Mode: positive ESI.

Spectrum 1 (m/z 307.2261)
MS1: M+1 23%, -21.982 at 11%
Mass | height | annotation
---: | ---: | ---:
105.074 | 0.144 | 
119.085 | 0.131 | C9H11+ (loss of C10H20O3)
121.101 | 1.000 | 
123.121 | 0.144 | 
131.088 | 0.150 | 
145.097 | 0.196 | 
157.094 | 0.118 | 
159.116 | 0.183 | 
161.136 | 0.196 | 
247.206 | 0.131 | C17H27O+ (loss of C2H4O2)
Interpretation: The ion is C19H31O3+. Elutes at 1.1 min. Collision energy 20.
Chance of each structure for C19H30O3 [M+H]+: Oxandrolone, CC12COC(=O)CC1CCC1C2CCC2(C)C1CCC2(C)O, p=47%; Hippolachnin A, CCC1CC2(CC)OC(=CC(=O)OC)C3(CC)C(CC)C1C23, p=6%; none of these, p=47%

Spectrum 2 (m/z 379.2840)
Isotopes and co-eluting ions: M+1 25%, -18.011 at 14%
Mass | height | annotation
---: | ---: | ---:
105.072 | 0.326 | 
107.086 | 0.575 | C8H11+
109.102 | 1.000 | C8H13+
113.062 | 0.315 | 
117.068 | 0.151 | 
119.086 | 0.441 | C9H11+
121.065 | 0.193 | C8H9O+
121.101 | 0.968 | 
123.113 | 0.356 | 
123.123 | 0.223 | 
131.072 | 0.135 | 
131.084 | 0.366 | 
133.101 | 0.335 | C10H13+
135.113 | 0.196 | 
135.121 | 0.280 | 
143.086 | 0.248 | C11H11+
145.101 | 0.215 | C11H13+
147.118 | 0.124 | 
149.133 | 0.118 | C11H17+
157.108 | 0.138 | 
159.120 | 0.289 | 
161.128 | 0.120 | 
163.147 | 0.141 | 
171.123 | 0.132 | 
173.131 | 0.297 | C13H17+
175.146 | 0.139 | 
205.148 | 0.124 | 
301.250 | 0.236 | 
Interpretation: The ion is C23H39O4+. Elutes at 1.3 min. Collision energy 20.

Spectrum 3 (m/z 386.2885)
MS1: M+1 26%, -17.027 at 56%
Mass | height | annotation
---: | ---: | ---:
101.063 | 0.041 | 
103.038 | 0.070 | C4H7O3+
105.067 | 0.046 | 
105.073 | 0.180 | 
107.061 | 0.080 | 
107.086 | 1.000 | C8H11+
108.081 | 0.197 | C7H10N+
108.091 | 0.080 | 
109.101 | 0.658 | C8H13+
110.107 | 0.097 | 
119.086 | 0.198 | C9H11+
121.102 | 0.675 | 
122.107 | 0.140 | 
123.121 | 0.072 | 
133.099 | 0.084 | 
135.117 | 0.568 | 
137.135 | 0.065 | 
139.112 | 0.092 | C9H15O+
147.122 | 0.062 | 
149.134 | 0.110 | 
231.205 | 0.061 | 
249.216 | 0.220 | 
250.220 | 0.092 | 
259.237 | 0.226 | 
291.240 | 0.042 | 
292.235 | 0.053 | 
Interpretation: The ion is C21H40NO5+. Elutes at 1.5 min. Collision energy 20.

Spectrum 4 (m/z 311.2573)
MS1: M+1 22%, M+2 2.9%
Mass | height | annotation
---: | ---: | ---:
105.059 | 0.041 | 
105.071 | 0.060 | C8H9+
107.087 | 0.391 | 
109.102 | 1.000 | C8H13+
110.100 | 0.055 | 
110.107 | 0.069 | 
121.102 | 0.582 | 
122.107 | 0.064 | 
123.117 | 0.123 | 
135.117 | 0.358 | 
137.133 | 0.069 | C10H17+ (loss of C9H18O3)
149.131 | 0.088 | 
Interpretation: The ion is C19H35O3+. Elutes at 1.9 min. Collision energy 20.

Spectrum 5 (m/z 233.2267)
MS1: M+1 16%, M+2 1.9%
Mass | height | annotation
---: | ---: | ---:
107.085 | 0.497 | C8H11+ (loss of C9H18)
108.085 | 0.088 | 
109.104 | 0.093 | 
114.949 | 0.118 | 
121.102 | 1.000 | 
123.118 | 0.113 | 
124.122 | 0.093 | 
135.117 | 0.270 | 
136.117 | 0.127 | 
178.170 | 0.137 | 
233.225 | 0.093 | C17H29+ (precursor)
Interpretation: The ion is C17H29+. Possibly formed in the source. Elutes at 1.9 min. Collision energy 20.

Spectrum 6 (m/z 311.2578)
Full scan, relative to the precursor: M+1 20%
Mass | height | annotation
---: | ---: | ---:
101.063 | 0.060 | 
107.081 | 0.077 | 
107.089 | 0.364 | 
109.101 | 0.929 | C8H13+
111.116 | 0.077 | C8H15+
113.061 | 0.111 | 
114.060 | 0.089 | 
115.059 | 0.044 | 
119.082 | 0.094 | 
121.095 | 0.615 | 
121.103 | 0.255 | 
121.930 | 0.046 | 
135.116 | 1.000 | 
149.133 | 0.043 | C11H17+ (loss of C8H18O3)
161.136 | 0.068 | 
175.147 | 0.063 | 
246.921 | 0.058 | 
Interpretation: The ion is C19H35O3+. Elutes at 1.9 min. Collision energy 20.
Chance of each structure for C19H34O3 [M+H]+: COC(CCC(C)CC=CC(C)=CC(=O)OC(C)C)C(C)C, p=9%; S-Methoprene, COC(C)(C)CCCC(C)CC=CC(C)=CC(=O)OC(C)C, p=7%; none of these, p=84%

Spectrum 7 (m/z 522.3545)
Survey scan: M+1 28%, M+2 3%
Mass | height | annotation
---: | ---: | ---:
104.099 | 0.060 | 
125.002 | 0.087 | 
184.074 | 1.000 | C5H15NO4P+
Interpretation: The ion is C26H53NO7P+. Likely class: Glycerophospholipids. Elutes at 1.9 min. Collision energy 20.

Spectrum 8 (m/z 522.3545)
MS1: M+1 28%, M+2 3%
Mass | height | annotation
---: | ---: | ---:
104.111 | 0.070 | 
184.074 | 1.000 | C5H15NO4P+
460.424 | 0.040 | 
504.349 | 0.074 | 
522.348 | 0.066 | 
Interpretation: The ion is C26H53NO7P+. Likely class: Glycerophospholipids. Elutes at 2.0 min. Collision energy 20.

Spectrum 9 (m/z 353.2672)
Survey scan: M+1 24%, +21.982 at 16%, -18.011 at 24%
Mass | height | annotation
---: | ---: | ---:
107.046 | 0.055 | 
109.104 | 0.055 | 
113.060 | 1.000 | C6H9O2+
114.064 | 0.091 | 
293.245 | 0.060 | 
Interpretation: The ion is C21H37O4+. Another ion of the same compound would help confirm this. Elutes at 2.2 min. Collision energy 20.

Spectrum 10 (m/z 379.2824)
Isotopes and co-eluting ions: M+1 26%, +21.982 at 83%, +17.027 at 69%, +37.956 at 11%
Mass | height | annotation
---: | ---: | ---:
105.069 | 0.137 | C8H9+
107.049 | 0.148 | C7H7O+
107.086 | 0.122 | C8H11+
109.101 | 0.106 | C8H13+
113.060 | 1.000 | C6H9O2+
114.064 | 0.087 | 
117.066 | 0.041 | 
117.073 | 0.045 | 
119.086 | 0.113 | C9H11+
121.066 | 0.072 | C8H9O+
121.101 | 0.185 | 
123.119 | 0.048 | 
129.071 | 0.045 | 
131.086 | 0.115 | C10H11+
133.100 | 0.107 | C10H13+
135.116 | 0.174 | 
143.085 | 0.050 | C11H11+
145.102 | 0.090 | C11H13+
147.119 | 0.064 | 
149.132 | 0.051 | C11H17+
159.116 | 0.046 | C12H15+
219.211 | 0.075 | C16H27+ (loss of C7H12O4)
Interpretation: The ion is C23H39O4+. Another ion of the same compound would help confirm this. Elutes at 2.2 min. Collision energy 20.

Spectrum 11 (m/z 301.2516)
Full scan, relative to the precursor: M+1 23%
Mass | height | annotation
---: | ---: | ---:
103.053 | 0.116 | C8H7+ (loss of C13H26O)
105.070 | 0.764 | C8H9+ (loss of C13H24O)
107.049 | 1.000 | C7H7O+ (loss of C14H26)
107.086 | 0.521 | C8H11+ (loss of C13H22O)
108.053 | 0.079 | 
109.065 | 0.117 | C7H9O+ (loss of C14H24)
109.102 | 0.484 | C8H13+ (loss of C13H20O)
115.056 | 0.127 | 
117.070 | 0.262 | C9H9+ (loss of C12H24O)
119.085 | 0.249 | C9H11+ (loss of C12H22O)
121.065 | 0.321 | C8H9O+ (loss of C13H24)
121.103 | 0.474 | 
123.115 | 0.085 | 
129.070 | 0.170 | C10H9+ (loss of C11H24O)
131.085 | 0.391 | C10H11+ (loss of C11H22O)
131.092 | 0.111 | 
132.093 | 0.081 | 
133.099 | 0.161 | 
133.107 | 0.104 | 
135.080 | 0.199 | C9H11O+ (loss of C12H22)
135.117 | 0.302 | 
143.085 | 0.178 | C11H11+ (loss of C10H22O)
145.103 | 0.320 | 
147.117 | 0.204 | C11H15+ (loss of C10H18O)
149.094 | 0.176 | 
159.116 | 0.133 | C12H15+ (loss of C9H18O)
161.132 | 0.088 | C12H17+ (loss of C9H16O)
285.258 | 0.090 | 
Interpretation: The ion is C21H33O+. Elutes at 2.3 min. Collision energy 20.

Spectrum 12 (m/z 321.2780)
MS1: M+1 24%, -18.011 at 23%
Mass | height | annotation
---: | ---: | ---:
105.069 | 0.608 | 
107.076 | 0.328 | 
107.086 | 0.483 | C8H11+
109.060 | 0.081 | 
109.101 | 1.000 | C8H13+
110.103 | 0.096 | 
113.061 | 0.977 | C6H9O2+
114.062 | 0.102 | 
117.069 | 0.195 | C9H9+
119.085 | 0.408 | C9H11+
121.063 | 0.079 | 
121.101 | 0.734 | 
122.103 | 0.086 | 
122.110 | 0.099 | 
123.081 | 0.084 | C8H11O+ (loss of C13H26O)
123.116 | 0.219 | 
131.086 | 0.265 | C10H11+ (loss of C11H26O2)
132.091 | 0.086 | 
133.095 | 0.395 | 
133.103 | 0.249 | 
135.118 | 0.583 | 
136.124 | 0.076 | 
145.100 | 0.179 | C11H13+ (loss of C10H24O2)
147.117 | 0.158 | C11H15+ (loss of C10H22O2)
149.131 | 0.099 | 
159.117 | 0.075 | C12H15+ (loss of C9H22O2)
161.101 | 0.140 | 
303.260 | 0.077 | 
Interpretation: The ion is C21H37O2+. Elutes at 2.3 min. Collision energy 20.

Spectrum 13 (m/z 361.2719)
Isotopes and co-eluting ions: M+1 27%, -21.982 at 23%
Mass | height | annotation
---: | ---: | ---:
105.070 | 0.385 | C8H9+
107.049 | 1.000 | C7H7O+
107.086 | 0.416 | C8H11+
109.101 | 0.409 | C8H13+
117.060 | 0.121 | 
117.072 | 0.353 | 
119.087 | 0.342 | 
121.057 | 0.103 | 
121.066 | 0.271 | C8H9O+
121.101 | 0.722 | 
123.117 | 0.138 | 
129.066 | 0.225 | 
129.073 | 0.193 | 
131.086 | 0.364 | C10H11+
133.101 | 0.332 | C10H13+
135.080 | 0.131 | C9H11O+
135.115 | 0.478 | 
143.086 | 0.138 | C11H11+
145.102 | 0.203 | C11H13+
147.114 | 0.167 | 
149.135 | 0.148 | 
157.101 | 0.132 | C12H13+
163.109 | 0.113 | 
173.128 | 0.130 | 
199.144 | 0.102 | 
205.156 | 0.106 | 
219.213 | 0.132 | 
283.236 | 0.144 | 
Interpretation: The ion is C23H37O3+. Elutes at 2.3 min. Collision energy 20.

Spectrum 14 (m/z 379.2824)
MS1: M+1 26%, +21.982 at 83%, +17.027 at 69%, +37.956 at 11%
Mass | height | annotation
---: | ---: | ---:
105.070 | 0.149 | C8H9+
107.049 | 0.164 | C7H7O+
107.085 | 0.128 | C8H11+
109.101 | 0.104 | C8H13+
113.060 | 1.000 | C6H9O2+
114.063 | 0.092 | 
117.070 | 0.084 | C9H9+
119.086 | 0.114 | C9H11+
121.065 | 0.081 | C8H9O+
121.101 | 0.185 | 
123.116 | 0.045 | 
129.070 | 0.048 | C10H9+
131.085 | 0.113 | C10H11+
133.101 | 0.103 | C10H13+
135.081 | 0.047 | C9H11O+
135.116 | 0.154 | 
143.086 | 0.045 | C11H11+
145.101 | 0.077 | C11H13+
147.115 | 0.060 | 
149.132 | 0.045 | C11H17+
159.115 | 0.042 | 
171.117 | 0.051 | C13H15+
219.209 | 0.066 | 
Interpretation: The ion is C23H39O4+. Another ion of the same compound would help confirm this. Elutes at 2.3 min. Collision energy 20.

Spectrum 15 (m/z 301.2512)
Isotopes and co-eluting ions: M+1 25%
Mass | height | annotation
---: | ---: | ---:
103.054 | 0.151 | C8H7+ (loss of C13H26O)
105.071 | 0.555 | C8H9+ (loss of C13H24O)
107.049 | 1.000 | C7H7O+ (loss of C14H26)
107.086 | 0.409 | C8H11+ (loss of C13H22O)
108.055 | 0.107 | 
109.068 | 0.115 | 
109.100 | 0.375 | 
117.070 | 0.359 | C9H9+ (loss of C12H24O)
119.086 | 0.223 | C9H11+ (loss of C12H22O)
121.065 | 0.369 | C8H9O+ (loss of C13H24)
121.082 | 0.091 | 
121.094 | 0.168 | 
121.101 | 0.259 | 
123.118 | 0.113 | 
128.053 | 0.095 | 
129.069 | 0.208 | C10H9+ (loss of C11H24O)
131.086 | 0.394 | C10H11+ (loss of C11H22O)
133.101 | 0.243 | C10H13+ (loss of C11H20O)
135.080 | 0.238 | C9H11O+ (loss of C12H22)
135.117 | 0.257 | 
143.083 | 0.094 | 
145.097 | 0.128 | 
145.105 | 0.131 | 
147.117 | 0.167 | C11H15+ (loss of C10H18O)
157.100 | 0.122 | C12H13+ (loss of C9H20O)
159.116 | 0.130 | C12H15+ (loss of C9H18O)
163.116 | 0.080 | 
171.116 | 0.094 | C13H15+ (loss of C8H18O)
Interpretation: The ion is C21H33O+. Elutes at 2.3 min. Collision energy 20.

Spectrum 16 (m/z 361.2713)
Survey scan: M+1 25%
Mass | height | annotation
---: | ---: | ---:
105.071 | 0.700 | C8H9+
107.049 | 1.000 | C7H7O+
107.085 | 0.575 | C8H11+
109.101 | 0.497 | C8H13+
117.072 | 0.425 | 
119.086 | 0.528 | C9H11+
121.059 | 0.168 | 
121.068 | 0.237 | 
121.101 | 0.922 | 
123.118 | 0.249 | 
129.072 | 0.444 | 
131.074 | 0.155 | 
131.086 | 0.444 | C10H11+
133.102 | 0.503 | C10H13+
135.083 | 0.356 | 
135.116 | 0.666 | 
143.085 | 0.253 | C11H11+
145.103 | 0.282 | 
147.118 | 0.231 | 
149.131 | 0.153 | 
157.101 | 0.167 | C12H13+
159.115 | 0.250 | 
161.132 | 0.146 | C12H17+
165.126 | 0.156 | 
171.116 | 0.187 | 
205.159 | 0.149 | C14H21O+ (loss of C9H16O2)
219.211 | 0.218 | C16H27+ (loss of C7H10O3)
283.241 | 0.221 | C21H31+ (loss of C2H6O3)
Interpretation: The ion is C23H37O3+. Elutes at 2.3 min. Collision energy 20.

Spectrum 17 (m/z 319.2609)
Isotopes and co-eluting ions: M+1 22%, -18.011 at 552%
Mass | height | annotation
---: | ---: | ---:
105.069 | 0.230 | C8H9+
105.076 | 0.059 | 
107.085 | 0.197 | C8H11+
109.101 | 0.192 | C8H13+
110.943 | 0.051 | 
113.059 | 1.000 | C6H9O2+
114.064 | 0.055 | 
117.070 | 0.053 | C9H9+
119.085 | 0.176 | C9H11+
121.101 | 0.235 | 
123.117 | 0.067 | 
129.072 | 0.068 | 
131.087 | 0.107 | C10H11+ (loss of C11H24O2)
132.080 | 0.084 | 
133.101 | 0.116 | C10H13+ (loss of C11H22O2)
135.117 | 0.136 | 
137.137 | 0.041 | 
145.100 | 0.045 | 
147.118 | 0.107 | C11H15+ (loss of C10H20O2)
149.131 | 0.089 | C11H17+ (loss of C10H18O2)
159.117 | 0.100 | C12H15+ (loss of C9H20O2)
161.132 | 0.047 | C12H17+ (loss of C9H18O2)
Interpretation: The ion is C21H35O2+. Elutes at 2.3 min. Collision energy 20.
Chance of each structure for C21H34O2 [M+H]+: 3alpha-hydroxy-5alpha-pregnan-20-one, CC(=O)C1CCC2C3CCC4CC(O)CCC4(C)C3CCC12C, p=10%; none of these, p=90%

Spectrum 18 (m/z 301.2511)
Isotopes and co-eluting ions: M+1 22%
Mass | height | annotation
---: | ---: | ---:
105.070 | 0.493 | C8H9+ (loss of C13H24O)
107.050 | 1.000 | C7H7O+ (loss of C14H26)
107.086 | 0.345 | C8H11+ (loss of C13H22O)
108.057 | 0.120 | C7H8O+•
109.065 | 0.216 | C7H9O+ (loss of C14H24)
109.101 | 0.417 | C8H13+ (loss of C13H20O)
113.107 | 0.126 | 
115.052 | 0.171 | 
117.068 | 0.228 | 
117.076 | 0.150 | 
119.075 | 0.171 | 
119.086 | 0.435 | C9H11+ (loss of C12H22O)
121.066 | 0.258 | C8H9O+ (loss of C13H24)
121.100 | 0.525 | 
129.070 | 0.212 | C10H9+ (loss of C11H24O)
131.085 | 0.281 | C10H11+ (loss of C11H22O)
131.093 | 0.139 | 
133.068 | 0.233 | 
133.099 | 0.226 | 
135.079 | 0.127 | 
135.114 | 0.238 | 
143.087 | 0.130 | 
145.102 | 0.181 | C11H13+ (loss of C10H20O)
147.118 | 0.215 | 
149.133 | 0.142 | C11H17+ (loss of C10H16O)
157.099 | 0.138 | 
185.129 | 0.122 | 
301.251 | 0.134 | C21H33O+ (precursor)
Interpretation: The ion is C21H33O+. Elutes at 2.3 min. Collision energy 20.

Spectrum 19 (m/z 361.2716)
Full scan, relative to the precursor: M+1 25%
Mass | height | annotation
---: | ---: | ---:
105.068 | 0.605 | 
105.075 | 0.184 | 
107.049 | 0.839 | C7H7O+
107.086 | 0.565 | C8H11+
109.102 | 0.406 | C8H13+
117.069 | 0.366 | C9H9+
119.085 | 0.584 | C9H11+
121.066 | 0.207 | 
121.102 | 0.987 | 
123.118 | 0.207 | 
129.065 | 0.206 | 
129.073 | 0.382 | 
131.085 | 1.000 | C10H11+
133.101 | 0.400 | C10H13+
135.116 | 0.558 | 
143.085 | 0.197 | C11H11+
145.104 | 0.429 | 
147.117 | 0.599 | C11H15+
149.136 | 0.204 | 
157.101 | 0.488 | C12H13+
158.102 | 0.234 | 
159.117 | 0.348 | C12H15+
161.132 | 0.166 | C12H17+
171.118 | 0.444 | 
185.137 | 0.191 | 
219.212 | 0.256 | C16H27+ (loss of C7H10O3)
245.225 | 0.167 | C18H29+ (loss of C5H8O3)
283.238 | 0.319 | 
Interpretation: The ion is C23H37O3+. Elutes at 2.3 min. Collision energy 20.

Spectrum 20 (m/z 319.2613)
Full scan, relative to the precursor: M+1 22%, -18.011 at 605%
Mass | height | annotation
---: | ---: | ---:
105.069 | 0.248 | 
107.085 | 0.312 | C8H11+
109.062 | 0.248 | 
109.071 | 0.070 | 
109.103 | 0.370 | 
111.063 | 0.057 | 
113.059 | 1.000 | C6H9O2+
114.066 | 0.065 | 
117.073 | 0.120 | 
119.085 | 0.143 | C9H11+
121.068 | 0.049 | 
121.101 | 0.357 | 
122.102 | 0.058 | 
123.117 | 0.107 | 
131.080 | 0.065 | 
131.088 | 0.135 | 
133.101 | 0.298 | C10H13+ (loss of C11H22O2)
135.117 | 0.362 | 
139.077 | 0.065 | 
143.086 | 0.078 | C11H11+ (loss of C10H24O2)
145.103 | 0.073 | 
147.117 | 0.169 | C11H15+ (loss of C10H20O2)
149.125 | 0.050 | 
149.134 | 0.097 | C11H17+ (loss of C10H18O2)
159.118 | 0.082 | C12H15+ (loss of C9H20O2)
163.147 | 0.048 | 
225.170 | 0.142 | 
245.223 | 0.089 | 
Interpretation: The ion is C21H35O2+. Elutes at 2.3 min. Collision energy 20.
Chance of each structure for C21H34O2 [M+H]+: 3alpha-hydroxy-5alpha-pregnan-20-one, CC(=O)C1CCC2C3CCC4CC(O)CCC4(C)C3CCC12C, p=10%; none of these, p=90%

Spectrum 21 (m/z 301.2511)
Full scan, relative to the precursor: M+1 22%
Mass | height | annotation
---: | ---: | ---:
105.060 | 0.295 | 
105.070 | 0.772 | C8H9+ (loss of C13H24O)
105.077 | 0.185 | 
107.050 | 0.945 | C7H7O+ (loss of C14H26)
107.085 | 0.878 | C8H11+ (loss of C13H22O)
109.097 | 0.565 | 
109.104 | 0.536 | 
117.070 | 0.541 | C9H9+ (loss of C12H24O)
119.085 | 0.536 | C9H11+ (loss of C12H22O)
121.064 | 0.312 | C8H9O+ (loss of C13H24)
121.101 | 1.000 | 
122.102 | 0.190 | 
123.118 | 0.306 | 
127.051 | 0.245 | 
128.062 | 0.217 | C10H8+•
129.070 | 0.370 | C10H9+ (loss of C11H24O)
131.078 | 0.194 | 
131.088 | 0.365 | 
133.102 | 0.393 | C10H13+ (loss of C11H20O)
135.114 | 0.268 | 
143.083 | 0.193 | 
145.100 | 0.634 | C11H13+ (loss of C10H20O)
147.117 | 0.493 | C11H15+ (loss of C10H18O)
157.102 | 0.242 | C12H13+ (loss of C9H20O)
160.119 | 0.205 | 
173.134 | 0.217 | 
205.159 | 0.175 | C14H21O+ (loss of C7H12)
273.240 | 0.198 | 
Interpretation: The ion is C21H33O+. Elutes at 2.3 min. Collision energy 20.

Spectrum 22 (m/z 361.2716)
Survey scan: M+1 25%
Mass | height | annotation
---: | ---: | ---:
105.071 | 0.750 | C8H9+
107.048 | 0.250 | C7H7O+
107.086 | 0.529 | C8H11+
109.102 | 0.406 | 
117.071 | 0.397 | C9H9+
119.084 | 0.535 | 
119.091 | 0.157 | 
121.101 | 1.000 | 
122.104 | 0.247 | 
128.061 | 0.146 | C10H8+•
129.069 | 0.294 | C10H9+
131.086 | 0.602 | C10H11+
133.096 | 0.187 | 
133.105 | 0.335 | 
135.116 | 0.620 | 
136.118 | 0.136 | 
143.086 | 0.242 | C11H11+
145.101 | 0.360 | C11H13+
147.116 | 0.292 | C11H15+
149.131 | 0.136 | C11H17+
159.118 | 0.241 | C12H15+
161.131 | 0.175 | 
171.109 | 0.187 | 
171.117 | 0.278 | C13H15+ (loss of C10H22O3)
173.132 | 0.269 | C13H17+ (loss of C10H20O3)
185.132 | 0.153 | C14H17+ (loss of C9H20O3)
283.238 | 0.140 | 
283.248 | 0.270 | 
Interpretation: The ion is C23H37O3+. Elutes at 2.3 min. Collision energy 20.

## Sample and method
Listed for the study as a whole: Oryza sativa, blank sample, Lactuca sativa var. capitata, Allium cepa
MS platform: Waters Xevo G2 Q-Tof
This injection: tissue: fruit storage parenchyma(fruit flesh); organism: Persea americana
Study: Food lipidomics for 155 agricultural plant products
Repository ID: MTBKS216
